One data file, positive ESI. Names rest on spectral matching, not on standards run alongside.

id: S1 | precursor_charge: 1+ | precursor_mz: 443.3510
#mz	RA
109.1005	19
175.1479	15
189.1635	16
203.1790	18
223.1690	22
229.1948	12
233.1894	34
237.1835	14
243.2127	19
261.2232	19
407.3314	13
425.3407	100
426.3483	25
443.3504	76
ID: Composition C29H47O3+; not identified further. Estimated probability 0.99. RT 347 s.
Fragment ions: 443.3504: C29H47O3+ (precursor); 426.3483: C29H46O2+•; 425.3407: C29H45O2+ loss of H2O; 407.3314: C29H43O+ loss of 2 H2O; 237.1835: C15H25O2+; 233.1894: C16H25O+; 229.1948: C17H25+; 223.1690: C14H23O2+; 203.1790: C15H23+; 189.1635: C14H21+; 175.1479: C13H19+; 109.1005: C8H13+

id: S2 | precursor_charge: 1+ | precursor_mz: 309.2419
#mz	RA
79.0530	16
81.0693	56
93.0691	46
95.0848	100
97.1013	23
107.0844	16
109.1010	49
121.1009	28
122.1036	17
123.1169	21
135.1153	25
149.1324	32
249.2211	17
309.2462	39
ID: Composition C19H33O3+; not identified further. Estimated probability 1.00. RT 342 s.
Fragment ions: 249.2211: C17H29O+ loss of C2H4O2; 149.1324: C11H17+; 123.1169: C9H15+; 121.1009: C9H13+; 109.1010: C8H13+; 107.0844: C8H11+; 97.1013: C7H13+; 95.0848: C7H11+; 93.0691: C7H9+; 81.0693: C6H9+

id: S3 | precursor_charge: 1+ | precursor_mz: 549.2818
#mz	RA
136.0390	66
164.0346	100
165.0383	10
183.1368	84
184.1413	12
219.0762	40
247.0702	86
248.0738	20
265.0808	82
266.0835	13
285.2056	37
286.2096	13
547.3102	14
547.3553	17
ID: Formula C28H40N2O9, ion [M+H]+. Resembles Antimycin A (CC1OC(=O)C(CCCCCC)C(OC(=O)CC(C)C)C(C)OC(=O)C1NC(=O)c1cccc(NC=O)c1O) but not peak for peak; possibly an isomer. Belongs to Organic acids and derivatives > Carboxylic acids and derivatives. RT 364 s.
Fragment ions: 265.0808: C12H13N2O5+; 247.0702: C12H11N2O4+; 219.0762: C11H11N2O3+; 183.1368: C11H19O2+; 164.0346: C8H6NO3+; 136.0390: C7H6NO2+

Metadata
Organism: Homo sapiens
Mass spectrometer: maXis impact HD
Study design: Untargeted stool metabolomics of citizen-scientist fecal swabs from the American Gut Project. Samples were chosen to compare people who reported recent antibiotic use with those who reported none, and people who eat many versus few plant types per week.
Material: stool (fecal swab)
Extract: 90% ethanol-water
Method: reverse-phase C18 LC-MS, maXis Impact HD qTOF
Title: American Gut Phase 1 - Metabolomics
MassIVE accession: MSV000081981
